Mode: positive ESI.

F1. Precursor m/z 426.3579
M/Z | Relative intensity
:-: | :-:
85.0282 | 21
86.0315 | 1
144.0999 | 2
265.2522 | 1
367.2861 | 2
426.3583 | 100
Ion formula C25H48NO4+; adduct and structure open. (p = 1.00). Elutes at 502 s.
Assigned peaks: 426.3583 precursor | 265.2522 C18H33O+ loss of C7H15NO3 | 85.0282 C4H5O2+

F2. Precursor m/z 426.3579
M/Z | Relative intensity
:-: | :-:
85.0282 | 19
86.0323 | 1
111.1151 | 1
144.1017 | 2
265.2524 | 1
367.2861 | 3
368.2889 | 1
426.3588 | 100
Fragments are those of a acylcarnitine. Mass fits CAR 18:1, C25H47NO4, as [M+H]+. Elutes at 503 s.
Assigned peaks: 426.3588 precursor | 265.2524 C18H33O+ loss of C7H15NO3 | 144.1017 C7H14NO2+ | 85.0282 C4H5O2+

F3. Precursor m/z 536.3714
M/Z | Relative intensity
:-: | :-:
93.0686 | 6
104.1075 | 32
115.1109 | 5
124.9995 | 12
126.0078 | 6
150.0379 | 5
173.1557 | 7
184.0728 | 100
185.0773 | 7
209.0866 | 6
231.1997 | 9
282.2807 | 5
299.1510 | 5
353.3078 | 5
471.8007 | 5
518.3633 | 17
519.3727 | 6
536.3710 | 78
lysophosphatidylcholine; LPC 19:1; C27H54NO7P; [M+H]+. The chain is known only by its carbons and double bonds. Elutes at 506 s.
Assigned peaks: 536.3710 precursor | 184.0728 C5H15NO4P+ | 124.9995 C2H6O4P+ | 115.1109 C7H15O+ | 104.1075 C5H14NO+

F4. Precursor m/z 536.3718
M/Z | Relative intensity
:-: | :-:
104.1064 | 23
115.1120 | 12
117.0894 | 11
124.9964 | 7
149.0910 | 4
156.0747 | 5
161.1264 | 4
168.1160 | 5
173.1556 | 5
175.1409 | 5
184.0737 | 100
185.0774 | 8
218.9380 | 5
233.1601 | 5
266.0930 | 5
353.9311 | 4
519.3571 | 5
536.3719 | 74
Fragments are those of a lysophosphatidylcholine. Mass fits LPC 19:1, C27H54NO7P, as [M+H]+. Elutes at 507 s.
Assigned peaks: 536.3719 precursor | 266.0930 C13H17NO3P+ | 184.0737 C5H15NO4P+ | 115.1120 C7H15O+ | 104.1064 C5H14NO+

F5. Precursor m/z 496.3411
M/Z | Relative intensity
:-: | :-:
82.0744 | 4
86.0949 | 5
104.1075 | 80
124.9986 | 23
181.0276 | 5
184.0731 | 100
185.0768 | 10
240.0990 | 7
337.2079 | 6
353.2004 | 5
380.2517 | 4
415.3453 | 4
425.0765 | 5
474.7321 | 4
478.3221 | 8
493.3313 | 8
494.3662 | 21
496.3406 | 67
[M+H]+ of LPC 16:0, C24H50NO7P (rule-based lipid annotation). Elutes at 507 s.
Assigned peaks: 496.3406 precursor | 240.0990 C8H19NO5P+ | 184.0731 C5H15NO4P+ | 104.1075 C5H14NO+

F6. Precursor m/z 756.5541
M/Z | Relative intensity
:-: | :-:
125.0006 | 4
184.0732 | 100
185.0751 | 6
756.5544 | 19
[M+H]+ of PC 34:3, C42H78NO8P (rule-based lipid annotation). Elutes at 516 s.
Assigned peaks: 756.5544 precursor | 184.0732 C5H15NO4P+ | 125.0006 C2H6O4P+

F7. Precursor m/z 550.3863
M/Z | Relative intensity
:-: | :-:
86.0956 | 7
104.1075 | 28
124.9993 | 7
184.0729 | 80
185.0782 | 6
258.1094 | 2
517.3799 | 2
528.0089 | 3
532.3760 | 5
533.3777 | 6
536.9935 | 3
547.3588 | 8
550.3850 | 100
Level 3: LPC 20:1 | C28H56NO7P | [M+H]+. Elutes at 530 s.
Assigned peaks: 550.3850 precursor | 532.3760 C28H55NO6P+ loss of H2O | 184.0729 C5H15NO4P+ | 124.9993 C2H6O4P+ | 104.1075 C5H14NO+ | 86.0956 C5H12N+

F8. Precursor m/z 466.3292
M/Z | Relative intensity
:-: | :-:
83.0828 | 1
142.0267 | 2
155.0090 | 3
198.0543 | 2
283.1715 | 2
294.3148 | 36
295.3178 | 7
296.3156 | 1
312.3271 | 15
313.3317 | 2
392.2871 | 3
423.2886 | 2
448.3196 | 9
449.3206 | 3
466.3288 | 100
Ion C23H49NO6P+, likely [M+H]+ of C23H48NO6P; structure open. (p = 0.94). Elutes at 531 s.
Assigned peaks: 466.3288 precursor | 448.3196 C23H47NO5P+ loss of H2O | 294.3148 C20H40N+ loss of C3H9O6P | 142.0267 C2H9NO4P+
Structure candidates for C23H48NO6P [M+H]+, most likely first: CCCCCCCCC=CCCCCCCCCNCCOP(=O)(O)OCC(O)CO (in silico) 0.09 | not listed 0.91

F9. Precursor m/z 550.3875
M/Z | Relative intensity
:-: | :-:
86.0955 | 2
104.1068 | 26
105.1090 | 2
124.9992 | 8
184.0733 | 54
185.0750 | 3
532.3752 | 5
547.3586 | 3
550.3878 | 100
Lipid: LPC 20:1 (C28H56NO7P, [M+H]+). Elutes at 532 s.
Assigned peaks: 550.3878 precursor | 532.3752 C28H55NO6P+ loss of H2O | 184.0733 C5H15NO4P+ | 124.9992 C2H6O4P+ | 104.1068 C5H14NO+ | 86.0955 C5H12N+

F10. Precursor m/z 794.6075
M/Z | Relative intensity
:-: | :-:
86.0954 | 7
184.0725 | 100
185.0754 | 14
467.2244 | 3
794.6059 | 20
[M+H]+ of PC O-38:5, C46H84NO7P (rule-based lipid annotation). Elutes at 535 s.
Assigned peaks: 794.6059 precursor | 184.0725 C5H15NO4P+ | 86.0954 C5H12N+

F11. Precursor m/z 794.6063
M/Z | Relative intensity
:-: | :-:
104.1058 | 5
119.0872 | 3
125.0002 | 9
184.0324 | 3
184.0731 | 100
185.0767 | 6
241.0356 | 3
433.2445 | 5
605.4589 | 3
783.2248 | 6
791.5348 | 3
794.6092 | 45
Lipid: PC O-38:5 (C46H84NO7P, [M+H]+). Elutes at 536 s.
Assigned peaks: 794.6092 precursor | 184.0731 C5H15NO4P+ | 125.0002 C2H6O4P+

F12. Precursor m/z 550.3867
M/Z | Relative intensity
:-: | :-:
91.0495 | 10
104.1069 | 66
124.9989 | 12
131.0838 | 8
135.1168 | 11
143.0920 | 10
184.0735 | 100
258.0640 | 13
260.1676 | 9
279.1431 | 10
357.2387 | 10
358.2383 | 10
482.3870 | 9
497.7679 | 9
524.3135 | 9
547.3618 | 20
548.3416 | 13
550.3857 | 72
lysophosphatidylcholine; LPC 20:1; C28H56NO7P; [M+H]+. Elutes at 537 s.
Assigned peaks: 550.3857 precursor | 357.2387 C16H38O6P+ loss of C12H19NO | 258.0640 C11H15O5P+• | 184.0735 C5H15NO4P+ | 135.1168 C10H15+ | 124.9989 C2H6O4P+ | 104.1069 C5H14NO+

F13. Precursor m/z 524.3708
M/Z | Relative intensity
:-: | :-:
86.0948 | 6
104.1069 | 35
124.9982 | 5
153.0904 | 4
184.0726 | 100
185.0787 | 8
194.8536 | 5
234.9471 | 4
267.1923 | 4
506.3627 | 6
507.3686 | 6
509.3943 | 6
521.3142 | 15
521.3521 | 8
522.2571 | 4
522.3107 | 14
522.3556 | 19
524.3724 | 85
Level 3: LPC 18:0 | C26H54NO7P | [M+H]+. Elutes at 543 s.
Assigned peaks: 524.3724 precursor | 184.0726 C5H15NO4P+ | 153.0904 C9H13O2+ | 104.1069 C5H14NO+

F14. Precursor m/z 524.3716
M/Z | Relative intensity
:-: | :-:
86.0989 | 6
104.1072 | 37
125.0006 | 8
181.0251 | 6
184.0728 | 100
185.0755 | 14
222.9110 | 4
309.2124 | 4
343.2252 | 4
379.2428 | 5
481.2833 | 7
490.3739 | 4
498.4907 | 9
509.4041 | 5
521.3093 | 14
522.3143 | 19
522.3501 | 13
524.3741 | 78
[M+H]+ of LPC 18:0, C26H54NO7P (rule-based lipid annotation). Elutes at 545 s.
Assigned peaks: 524.3741 precursor | 184.0728 C5H15NO4P+ | 181.0251 C5H10O5P+ | 125.0006 C2H6O4P+ | 104.1072 C5H14NO+

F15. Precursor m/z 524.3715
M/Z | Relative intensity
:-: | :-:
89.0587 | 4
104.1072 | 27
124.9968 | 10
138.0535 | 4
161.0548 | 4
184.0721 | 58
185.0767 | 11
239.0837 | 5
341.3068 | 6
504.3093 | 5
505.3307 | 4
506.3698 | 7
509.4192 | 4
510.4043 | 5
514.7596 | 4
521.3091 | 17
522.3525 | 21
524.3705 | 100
Level 3: LPC 18:0 | C26H54NO7P | [M+H]+. Elutes at 547 s.
Assigned peaks: 524.3705 precursor | 341.3068 C24H39N+• | 239.0837 C12H16O3P+ | 184.0721 C9H12O4+• | 104.1072 C5H14NO+

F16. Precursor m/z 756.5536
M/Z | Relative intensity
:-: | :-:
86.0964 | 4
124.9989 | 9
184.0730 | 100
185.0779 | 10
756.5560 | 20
Level 3: PC 34:3 | C42H78NO8P | [M+H]+. Elutes at 548 s.
Assigned peaks: 756.5560 precursor | 184.0730 C5H15NO4P+ | 124.9989 C2H6O4P+

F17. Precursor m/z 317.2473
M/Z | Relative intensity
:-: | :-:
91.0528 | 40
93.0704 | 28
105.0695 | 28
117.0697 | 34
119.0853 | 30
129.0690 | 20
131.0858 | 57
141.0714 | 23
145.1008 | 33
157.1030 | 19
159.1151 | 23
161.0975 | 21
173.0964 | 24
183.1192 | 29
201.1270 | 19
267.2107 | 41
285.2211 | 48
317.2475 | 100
Ion formula C21H33O2+; adduct and structure open. (p = 1.00). Elutes at 551 s.
Assigned peaks: 317.2475 precursor | 285.2211 C20H29O+ loss of CH4O | 267.2107 C20H27+ loss of CH6O2 | 201.1270 C14H17O+ loss of C7H16O | 173.0964 C12H13O+ loss of C9H20O | 145.1008 C11H13+ loss of C10H20O2 | 131.0858 C10H11+ loss of C11H22O2 | 129.0690 C10H9+ loss of C11H24O2 | 119.0853 C9H11+ loss of C12H22O2 | 117.0697 C9H9+ | 105.0695 C8H9+ | 93.0704 C7H9+
Structure candidates for C21H32O2 [M+H]+, most likely first: CCC1CC2=CC(=O)CCC2C2CCC3(CC)C(O)CCC3C12 0.05 | C=CC12CCC(O)CC1=CCC1C2CCC2(C)C(OC)CCC12 0.04 | Norboletone, CCC1(O)CCC2C3CCC4=CC(=O)CCC4C3CCC21CC 0.04 | not listed 0.87

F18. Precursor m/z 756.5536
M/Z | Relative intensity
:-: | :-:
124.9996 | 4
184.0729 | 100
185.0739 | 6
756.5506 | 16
phosphatidylcholine; PC 34:3; C42H78NO8P; [M+H]+. Elutes at 551 s.
Assigned peaks: 756.5506 precursor | 184.0729 C5H15NO4P+ | 124.9996 C2H6O4P+

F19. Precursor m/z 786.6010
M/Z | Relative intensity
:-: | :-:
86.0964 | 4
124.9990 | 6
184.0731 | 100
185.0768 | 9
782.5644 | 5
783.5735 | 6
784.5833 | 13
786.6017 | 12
PC 36:2, C44H84NO8P, [M+H]+; phosphatidylcholine by its class-specific fragments. Elutes at 558 s.
Assigned peaks: 786.6017 precursor | 184.0731 C5H15NO4P+ | 124.9990 C2H6O4P+

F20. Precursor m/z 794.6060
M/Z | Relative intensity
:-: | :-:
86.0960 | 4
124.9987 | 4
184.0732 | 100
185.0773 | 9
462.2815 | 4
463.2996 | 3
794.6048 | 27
Lipid: PC O-38:5 (C46H84NO7P, [M+H]+). Elutes at 560 s.
Assigned peaks: 794.6048 precursor | 184.0732 C5H15NO4P+

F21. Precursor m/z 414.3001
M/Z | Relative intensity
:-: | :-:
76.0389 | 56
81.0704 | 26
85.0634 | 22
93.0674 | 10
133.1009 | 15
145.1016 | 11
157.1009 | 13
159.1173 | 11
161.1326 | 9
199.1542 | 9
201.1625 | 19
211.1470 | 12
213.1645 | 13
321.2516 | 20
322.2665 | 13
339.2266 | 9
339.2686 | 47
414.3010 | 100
Ion formula C26H40NO3+; adduct and structure open. (p = 1.00). Elutes at 564 s.
Assigned peaks: 414.3010 precursor | 339.2686 C24H35O+ loss of C2H5NO2 | 213.1645 C16H21+ | 211.1470 C16H19+ | 161.1326 C12H17+ | 159.1173 C12H15+ | 157.1009 C12H13+ | 145.1016 C11H13+ | 133.1009 C10H13+ | 81.0704 C6H9+ | 76.0389 C2H6NO2+
Structure candidates, most likely first: CC(CCC(=O)NCC(=O)O)C1CCC2C3CC=C4CC(O)CCC4(C)C3CCC12C as [M+H-H2O]+ 0.17 | Glycohyodeoxycholic acid, CC(CCC(=O)NCC(=O)O)C1CCC2C3CC(O)C4CC(O)CCC4(C)C3CCC12C as [M+H-2H2O]+ 0.09 | Glycoursodeoxycholic acid, CC(CCC(=O)NCC(=O)O)C1CCC2C3C(O)CC4CC(O)CCC4(C)C3CCC12C as [M+H-2H2O]+ 0.06 | glycodeoxycholic acid, CC(CCC(=O)NCC(=O)O)C1CCC2C3CCC4CC(O)CCC4(C)C3CC(O)C12C as [M+H-2H2O]+ 0.04 | not listed 0.64

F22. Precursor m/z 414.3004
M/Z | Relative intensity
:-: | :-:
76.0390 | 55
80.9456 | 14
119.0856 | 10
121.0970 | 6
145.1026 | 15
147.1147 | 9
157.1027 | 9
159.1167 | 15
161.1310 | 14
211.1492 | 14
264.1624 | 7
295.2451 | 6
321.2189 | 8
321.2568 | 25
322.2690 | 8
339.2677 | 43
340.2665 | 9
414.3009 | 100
Ion formula C26H40NO3+; adduct and structure open. (p = 0.99). Elutes at 565 s.
Assigned peaks: 414.3009 precursor | 339.2677 C24H35O+ loss of C2H5NO2 | 321.2568 C24H33+ loss of C2H7NO3 | 159.1167 C12H15+ | 119.0856 C9H11+ | 76.0390 C2H6NO2+
Structure candidates for C26H41NO4 [M+H-H2O]+, most likely first: CC(CCC(=O)NCC(=O)O)C1CCC2C3CC=C4CC(O)CCC4(C)C3CCC12C 0.30 | not listed 0.70

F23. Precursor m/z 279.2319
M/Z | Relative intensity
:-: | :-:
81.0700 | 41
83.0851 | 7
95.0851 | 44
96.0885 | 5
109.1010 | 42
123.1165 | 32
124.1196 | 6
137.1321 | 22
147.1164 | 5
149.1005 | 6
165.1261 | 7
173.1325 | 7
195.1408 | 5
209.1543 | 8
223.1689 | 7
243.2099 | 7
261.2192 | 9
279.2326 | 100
Ion formula C18H31O2+; adduct and structure open. Likely class: Fatty Acyls. (p = 1.00). Elutes at 569 s.
Assigned peaks: 279.2326 precursor | 243.2099 C18H27+ loss of 2 H2O | 223.1689 C14H23O2+ loss of C4H8 | 209.1543 C13H21O2+ loss of C5H10 | 147.1164 C11H15+ loss of C7H16O2 | 137.1321 C10H17+ loss of C8H14O2 | 123.1165 C9H15+ loss of C9H16O2 | 109.1010 C8H13+ loss of C10H18O2 | 95.0851 C7H11+ loss of C11H20O2 | 83.0851 C6H11+ loss of C12H20O2 | 81.0700 C6H9+ loss of C12H22O2

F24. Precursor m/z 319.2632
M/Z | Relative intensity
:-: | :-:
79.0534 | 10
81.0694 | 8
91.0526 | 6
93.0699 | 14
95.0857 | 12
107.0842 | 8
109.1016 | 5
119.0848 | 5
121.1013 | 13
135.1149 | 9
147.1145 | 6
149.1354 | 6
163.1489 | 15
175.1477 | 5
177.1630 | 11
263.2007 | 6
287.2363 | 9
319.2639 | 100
Ion formula C21H35O2+; adduct and structure open. (p = 1.00). Elutes at 577 s.
Assigned peaks: 319.2639 precursor | 287.2363 C20H31O+ loss of CH4O | 263.2007 C17H27O2+ loss of C4H8 | 177.1630 C13H21+ loss of C8H14O2 | 175.1477 C13H19+ loss of C8H16O2 | 163.1489 C12H19+ loss of C9H16O2 | 121.1013 C9H13+ loss of C12H22O2 | 119.0848 C9H11+ | 109.1016 C8H13+ | 95.0857 C7H11+ | 93.0699 C7H9+ | 81.0694 C6H9+ | 79.0534 C6H7+

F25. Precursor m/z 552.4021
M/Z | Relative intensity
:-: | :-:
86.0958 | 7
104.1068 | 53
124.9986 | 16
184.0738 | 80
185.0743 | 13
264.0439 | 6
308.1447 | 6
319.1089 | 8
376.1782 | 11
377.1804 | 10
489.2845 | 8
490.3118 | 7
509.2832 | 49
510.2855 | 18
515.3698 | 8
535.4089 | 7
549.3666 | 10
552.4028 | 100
Level 3: LPC 20:0 | C28H58NO7P | [M+H]+. Elutes at 578 s.
Assigned peaks: 552.4028 precursor | 184.0738 C5H15NO4P+ | 104.1068 C5H14NO+ | 86.0958 C5H12N+

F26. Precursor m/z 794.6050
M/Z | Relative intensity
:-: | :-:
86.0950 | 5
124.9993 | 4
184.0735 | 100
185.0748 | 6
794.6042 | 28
[M+H]+ of PC O-38:5, C46H84NO7P (rule-based lipid annotation). Elutes at 579 s.
Assigned peaks: 794.6042 precursor | 184.0735 C5H15NO4P+ | 124.9993 C2H6O4P+

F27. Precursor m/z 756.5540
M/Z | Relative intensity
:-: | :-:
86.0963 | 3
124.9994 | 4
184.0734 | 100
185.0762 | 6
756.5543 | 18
phosphatidylcholine; PC 34:3; C42H78NO8P; [M+H]+. Elutes at 580 s.
Assigned peaks: 756.5543 precursor | 184.0734 C5H15NO4P+ | 124.9994 C2H6O4P+

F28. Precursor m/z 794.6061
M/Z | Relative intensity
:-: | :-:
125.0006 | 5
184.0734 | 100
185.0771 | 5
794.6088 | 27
Lipid: PC O-38:5 (C46H84NO7P, [M+H]+). Only the total of carbons and double bonds is known. Elutes at 580 s.
Assigned peaks: 794.6088 precursor | 184.0734 C5H15NO4P+ | 125.0006 C2H6O4P+

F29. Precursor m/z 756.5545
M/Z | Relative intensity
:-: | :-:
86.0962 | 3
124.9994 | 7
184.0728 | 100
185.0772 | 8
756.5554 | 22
Ion C42H79NO8P+, likely [M+H]+ of C42H78NO8P; structure open. (p = 0.98). Elutes at 581 s.
Assigned peaks: 756.5554 precursor | 184.0728 C5H15NO4P+ | 124.9994 C2H6O4P+

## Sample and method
Sample origin: Homo sapiens
MS platform: maXis 4G
Preparation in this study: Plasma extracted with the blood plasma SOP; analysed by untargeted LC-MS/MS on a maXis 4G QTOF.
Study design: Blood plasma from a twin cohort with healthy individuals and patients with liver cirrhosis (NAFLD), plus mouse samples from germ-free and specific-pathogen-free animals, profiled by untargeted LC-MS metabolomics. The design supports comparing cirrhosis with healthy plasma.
Clinical group: healthy
Material: blood plasma
Title: Nobel twin study blood plasma
